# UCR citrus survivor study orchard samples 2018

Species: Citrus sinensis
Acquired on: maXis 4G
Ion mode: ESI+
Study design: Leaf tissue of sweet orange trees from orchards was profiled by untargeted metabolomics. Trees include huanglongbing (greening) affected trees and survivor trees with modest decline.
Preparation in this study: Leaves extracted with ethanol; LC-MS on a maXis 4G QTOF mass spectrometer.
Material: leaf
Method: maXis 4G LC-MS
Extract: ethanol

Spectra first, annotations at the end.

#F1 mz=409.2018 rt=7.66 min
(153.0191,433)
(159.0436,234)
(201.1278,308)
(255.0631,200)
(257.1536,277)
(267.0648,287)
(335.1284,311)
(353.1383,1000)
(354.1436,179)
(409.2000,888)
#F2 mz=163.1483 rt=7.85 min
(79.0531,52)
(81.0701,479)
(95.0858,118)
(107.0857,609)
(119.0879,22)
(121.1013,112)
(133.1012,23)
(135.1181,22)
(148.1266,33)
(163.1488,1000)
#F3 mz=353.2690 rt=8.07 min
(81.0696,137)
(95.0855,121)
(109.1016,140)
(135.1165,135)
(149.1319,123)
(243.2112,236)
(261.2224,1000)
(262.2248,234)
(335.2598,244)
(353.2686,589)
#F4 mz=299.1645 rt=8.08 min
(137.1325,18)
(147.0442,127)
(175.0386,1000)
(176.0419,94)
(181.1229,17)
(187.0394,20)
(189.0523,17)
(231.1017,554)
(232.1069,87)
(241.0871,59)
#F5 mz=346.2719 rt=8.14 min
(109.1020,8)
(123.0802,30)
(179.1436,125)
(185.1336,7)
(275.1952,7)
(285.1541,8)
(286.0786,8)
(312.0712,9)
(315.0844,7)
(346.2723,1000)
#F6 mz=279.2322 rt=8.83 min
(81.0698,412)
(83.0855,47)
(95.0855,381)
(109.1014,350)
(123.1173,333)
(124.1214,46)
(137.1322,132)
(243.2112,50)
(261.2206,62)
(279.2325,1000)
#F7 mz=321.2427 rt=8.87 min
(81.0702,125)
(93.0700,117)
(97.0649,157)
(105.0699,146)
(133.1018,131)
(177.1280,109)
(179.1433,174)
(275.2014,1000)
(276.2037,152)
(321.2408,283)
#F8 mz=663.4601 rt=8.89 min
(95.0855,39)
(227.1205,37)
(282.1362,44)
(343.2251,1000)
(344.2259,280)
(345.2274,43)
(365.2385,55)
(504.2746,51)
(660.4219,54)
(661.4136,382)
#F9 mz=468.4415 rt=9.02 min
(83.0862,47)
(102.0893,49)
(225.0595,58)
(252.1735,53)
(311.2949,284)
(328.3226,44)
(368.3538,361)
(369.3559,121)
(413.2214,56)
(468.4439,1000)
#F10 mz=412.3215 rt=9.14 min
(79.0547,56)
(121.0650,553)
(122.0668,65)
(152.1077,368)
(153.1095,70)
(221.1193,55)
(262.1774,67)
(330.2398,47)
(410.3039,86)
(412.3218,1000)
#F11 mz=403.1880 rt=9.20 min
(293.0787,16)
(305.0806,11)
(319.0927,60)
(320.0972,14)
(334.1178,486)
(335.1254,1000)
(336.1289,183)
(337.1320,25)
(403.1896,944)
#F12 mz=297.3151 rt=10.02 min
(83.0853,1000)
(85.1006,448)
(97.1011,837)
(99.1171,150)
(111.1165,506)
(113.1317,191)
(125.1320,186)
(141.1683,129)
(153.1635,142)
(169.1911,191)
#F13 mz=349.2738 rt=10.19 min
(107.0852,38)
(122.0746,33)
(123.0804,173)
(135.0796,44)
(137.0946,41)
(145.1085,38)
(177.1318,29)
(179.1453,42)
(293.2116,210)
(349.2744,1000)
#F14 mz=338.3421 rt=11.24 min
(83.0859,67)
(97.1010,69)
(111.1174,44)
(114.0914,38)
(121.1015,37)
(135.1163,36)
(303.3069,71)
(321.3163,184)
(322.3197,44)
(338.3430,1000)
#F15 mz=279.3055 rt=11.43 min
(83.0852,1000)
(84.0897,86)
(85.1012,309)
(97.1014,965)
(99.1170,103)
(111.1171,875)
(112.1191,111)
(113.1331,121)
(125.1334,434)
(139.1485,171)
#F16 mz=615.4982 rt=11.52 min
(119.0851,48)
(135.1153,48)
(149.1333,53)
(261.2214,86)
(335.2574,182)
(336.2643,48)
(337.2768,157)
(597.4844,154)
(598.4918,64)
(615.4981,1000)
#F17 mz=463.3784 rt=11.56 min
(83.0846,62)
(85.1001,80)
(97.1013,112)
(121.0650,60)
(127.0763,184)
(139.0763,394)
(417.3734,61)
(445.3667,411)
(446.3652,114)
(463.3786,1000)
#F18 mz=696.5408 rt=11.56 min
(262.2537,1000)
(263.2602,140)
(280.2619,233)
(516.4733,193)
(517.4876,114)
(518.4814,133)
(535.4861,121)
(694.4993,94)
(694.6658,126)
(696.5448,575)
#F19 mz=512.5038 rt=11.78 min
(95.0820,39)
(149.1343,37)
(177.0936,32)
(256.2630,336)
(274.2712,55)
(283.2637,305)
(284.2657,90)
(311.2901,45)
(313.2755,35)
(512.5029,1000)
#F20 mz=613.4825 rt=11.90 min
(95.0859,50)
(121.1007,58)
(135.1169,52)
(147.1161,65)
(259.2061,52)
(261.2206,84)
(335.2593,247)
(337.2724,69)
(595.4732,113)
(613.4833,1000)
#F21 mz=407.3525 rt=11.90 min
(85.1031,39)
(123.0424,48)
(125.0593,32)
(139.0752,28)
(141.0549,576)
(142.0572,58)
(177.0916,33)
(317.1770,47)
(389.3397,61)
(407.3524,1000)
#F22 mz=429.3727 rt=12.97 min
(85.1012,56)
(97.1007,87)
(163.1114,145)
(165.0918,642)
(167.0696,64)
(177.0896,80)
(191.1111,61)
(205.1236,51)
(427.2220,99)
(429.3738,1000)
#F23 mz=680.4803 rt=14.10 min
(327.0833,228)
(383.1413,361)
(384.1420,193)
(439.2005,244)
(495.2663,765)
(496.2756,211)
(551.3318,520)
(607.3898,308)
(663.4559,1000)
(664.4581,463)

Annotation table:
F1 (409.2018): C25H29O5+; most likely C25H28O5 as [M+H]+. No structure assigned.
Chance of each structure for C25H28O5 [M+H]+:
Abyssinone V, CC(C)=CCc1cc(C2CC(=O)c3c(O)cc(O)cc3O2)cc(CC=C(C)C)c1O: 0.36
CC(C)=CCc1cc(C2CC(=O)c3c(O)cc(O)cc3O2)cc2c1OC(C)(C)CC2: 0.05
something else: 0.59
Assigned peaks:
m/z 409.2000 precursor
m/z 353.1383 C21H21O5+ loss of C4H8
m/z 335.1284 C21H19O4+ loss of C4H10O
m/z 267.0648 C16H11O4+ loss of C9H18O
m/z 257.1536 C17H21O2+ loss of C8H8O3
m/z 201.1278 C14H17O+
m/z 159.0436 C10H7O2+
m/z 153.0191 C7H5O4+
F2 (163.1483): Composition C12H19+; not identified further.
Assigned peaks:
m/z 163.1488 precursor
m/z 121.1013 C9H13+ loss of C3H6
m/z 107.0857 C8H11+ loss of C4H8
m/z 95.0858 C7H11+ loss of C5H8
m/z 81.0701 C6H9+ loss of C6H10
F3 (353.2690): C21H37O4+; most likely C21H36O4 as [M+H]+. No structure assigned.
Assigned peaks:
m/z 353.2686 precursor
m/z 261.2224 C18H29O+ loss of C3H8O3
m/z 243.2112 C18H27+ loss of C3H10O4
m/z 149.1319 C11H17+
m/z 135.1165 C10H15+
m/z 109.1016 C8H13+
m/z 95.0855 C7H11+
m/z 81.0696 C6H9+
F4 (299.1645): C19H23O3+; most likely C19H22O3 as [M+H]+. No structure assigned. Likely class: Coumarins and derivatives.
Chance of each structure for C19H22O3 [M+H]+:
8-(3',3'-dimethylallyl)-7-(3',3'-dimethylallyloxy)coumarin, CC(C)=CCOc1ccc2ccc(=O)oc2c1CC=C(C)C: 0.26
7-(3-methylbut-2-enoxy)-6-(3-methylbut-2-enyl)chromen-2-one, CC(C)=CCOc1cc2oc(=O)ccc2cc1CC=C(C)C: 0.04
something else: 0.70
Assigned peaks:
m/z 241.0871 C15H13O3+ loss of C4H10
m/z 231.1017 C14H15O3+ loss of C5H8
m/z 175.0386 C10H7O3+ loss of C9H16
m/z 147.0442 C9H7O2+ loss of C10H16O
F5 (346.2719): Composition C20H37NNaO2+; not identified further. Another ion of the same compound would help confirm this.
Assigned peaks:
m/z 346.2723 precursor
m/z 185.1336 C14H17+ loss of C6H20NNaO2
m/z 179.1436 C12H19O+ loss of C8H18NNaO
m/z 123.0802 C8H11O+
m/z 109.1020 C8H13+
F6 (279.2322): Composition C18H31O2+; not identified further.
Assigned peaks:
m/z 279.2325 precursor
m/z 261.2206 C18H29O+ loss of H2O
m/z 243.2112 C18H27+ loss of 2 H2O
m/z 137.1322 C10H17+ loss of C8H14O2
m/z 123.1173 C9H15+ loss of C9H16O2
m/z 109.1014 C8H13+ loss of C10H18O2
m/z 95.0855 C7H11+ loss of C11H20O2
m/z 83.0855 C6H11+ loss of C12H20O2
m/z 81.0698 C6H9+ loss of C12H22O2
F7 (321.2427): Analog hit: FA 18:2;O3 | [M+H-2H2O]+ | delta +28.0313 | +C2H4. (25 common, 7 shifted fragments) Ion formula C20H33O3+. The formula is firmer than the structure.
Assigned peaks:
m/z 321.2408 precursor
m/z 275.2014 C18H27O2+ loss of C2H6O
m/z 179.1433 C12H19O+ loss of C8H14O2
m/z 177.1280 C12H17O+ loss of C8H16O2
m/z 133.1018 C10H13+ loss of C10H20O3
m/z 105.0699 C8H9+
m/z 97.0649 C6H9O+
m/z 93.0700 C7H9+
m/z 81.0702 C6H9+
F8 (663.4601): Composition C40H64NaO6+; not identified further.
Assigned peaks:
m/z 343.2251 C20H32NaO3+
F9 (468.4415): Composition C29H58NO3+; not identified further.
Assigned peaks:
m/z 468.4439 precursor
m/z 368.3538 C23H46NO2+ loss of C6H12O
m/z 328.3226 C20H42NO2+ loss of C9H16O
m/z 311.2949 C20H39O2+ loss of C9H19NO
m/z 83.0862 C6H11+
F10 (412.3215): Composition C27H42NO2+; not identified further.
Assigned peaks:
m/z 412.3218 precursor
m/z 152.1077 C9H14NO+
m/z 121.0650 C8H9O+
m/z 79.0547 C6H7+
F11 (403.1880): C24H28NaO4+; most likely C24H28O4 as [M+Na]+. No structure assigned.
Chance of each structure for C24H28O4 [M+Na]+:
Ponfolin, C=CC(C)(C)Oc1c2c(c(C(C)(C)C=C)c3oc(=O)ccc13)OC(C)(C)C=C2: 0.26
Clausarin, C=CC(C)(C)c1cc2c(O)c3c(c(C(C)(C)C=C)c2oc1=O)OC(C)(C)C=C3: 0.04
something else: 0.70
Assigned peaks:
m/z 403.1896 precursor
m/z 335.1254 C19H20NaO4+ loss of C5H8
m/z 334.1178 C19H19NaO4+•
F12 (297.3151): Composition C20H41O+; not identified further.
Assigned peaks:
m/z 153.1635 C11H21+ loss of C9H20O
m/z 125.1320 C9H17+ loss of C11H24O
m/z 113.1317 C8H17+ loss of C12H24O
m/z 111.1165 C8H15+ loss of C12H26O
m/z 99.1171 C7H15+ loss of C13H26O
m/z 97.1011 C7H13+
m/z 85.1006 C6H13+
m/z 83.0853 C6H11+
F13 (349.2738): Composition C22H37O3+; not identified further.
Chance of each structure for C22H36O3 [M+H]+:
CCCC=Cc1oc(CCCCCCCCCCC(=O)O)c(C)c1C: 0.07
12,15-Epoxy-13,14-dimethyleicosa-10,12,14-trienoic acid, CCCCCc1oc(C=CCCCCCCCCC(=O)O)c(C)c1C: 0.03
something else: 0.90
Assigned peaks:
m/z 349.2744 precursor
m/z 293.2116 C18H29O3+ loss of C4H8
m/z 135.0796 C9H11O+
m/z 123.0804 C8H11O+
m/z 107.0852 C8H11+
F14 (338.3421): C22H43NO, seen as [M+H]+: FA 22:1 amide. Double-bond position and branching are not determined.
Assigned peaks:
m/z 338.3430 precursor
m/z 321.3163 C22H41O+ loss of NH3
m/z 135.1163 C10H15+
m/z 121.1015 C9H13+
m/z 114.0914 C6H12NO+
m/z 111.1174 C8H15+
m/z 97.1010 C7H13+
m/z 83.0859 C6H11+
F15 (279.3055): Composition C20H39+; not identified further.
Assigned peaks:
m/z 139.1485 C10H19+ loss of C10H20
m/z 125.1334 C9H17+ loss of C11H22
m/z 113.1331 C8H17+ loss of C12H22
m/z 111.1171 C8H15+ loss of C12H24
m/z 99.1170 C7H15+ loss of C13H24
m/z 97.1014 C7H13+ loss of C13H26
m/z 85.1012 C6H13+ loss of C14H26
m/z 83.0852 C6H11+ loss of C14H28
F16 (615.4982): Best ion formula, uncertain: C39H67O5+.
Assigned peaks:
m/z 615.4981 precursor
m/z 335.2574 C21H35O3+
m/z 261.2214 C18H29O+
m/z 149.1333 C11H17+
m/z 119.0851 C9H11+
F17 (463.3784): Composition C29H51O4+; not identified further.
Assigned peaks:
m/z 463.3786 precursor
m/z 445.3667 C29H49O3+ loss of H2O
m/z 417.3734 C28H49O2+ loss of CH2O2
m/z 139.0763 C8H11O2+
m/z 127.0763 C7H11O2+
m/z 121.0650 C8H9O+
m/z 97.1013 C7H13+
m/z 83.0846 C6H11+
F18 (696.5408): C40H74NO8+; most likely C40H73NO8 as [M+H]+. No structure assigned.
Assigned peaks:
m/z 696.5448 precursor
m/z 535.4861 C38H63O+ loss of C2H11NO7
m/z 517.4876 C34H63NO2+•
m/z 262.2537 C18H32N+
F19 (512.5038): Composition C32H66NO3+; not identified further.
Assigned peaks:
m/z 512.5029 precursor
m/z 283.2637 C18H35O2+
m/z 256.2630 C16H34NO+
F20 (613.4825): C39H65O5+; most likely C39H64O5 as [M+H]+. No structure assigned.
Assigned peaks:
m/z 613.4833 precursor
m/z 595.4732 C39H63O4+ loss of H2O
m/z 335.2593 C21H35O3+
m/z 261.2206 C18H29O+
m/z 259.2061 C18H27O+
m/z 147.1161 C11H15+
m/z 135.1169 C10H15+
m/z 121.1007 C9H13+
m/z 95.0859 C7H11+
F21 (407.3525): Composition C26H47O3+; not identified further.
Assigned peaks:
m/z 407.3524 precursor
m/z 177.0916 C11H13O2+
m/z 141.0549 C7H9O3+
m/z 139.0752 C8H11O2+
m/z 125.0593 C7H9O2+
F22 (429.3727): Composition C29H49O2+; not identified further.
Assigned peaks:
m/z 429.3738 precursor
m/z 165.0918 C10H13O2+
m/z 163.1114 C11H15O+
m/z 97.1007 C7H13+
m/z 85.1012 C6H13+
F23 (680.4803): Composition C42H67NO4P+; not identified further. Another ion of the same compound would help confirm this.
Assigned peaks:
m/z 663.4559 C42H64O4P+ loss of NH3
m/z 607.3898 C38H56O4P+ loss of C4H11N
m/z 496.2756 C30H41O4P+•
m/z 495.2663 C30H40O4P+ loss of C12H27N
m/z 383.1413 C22H24O4P+
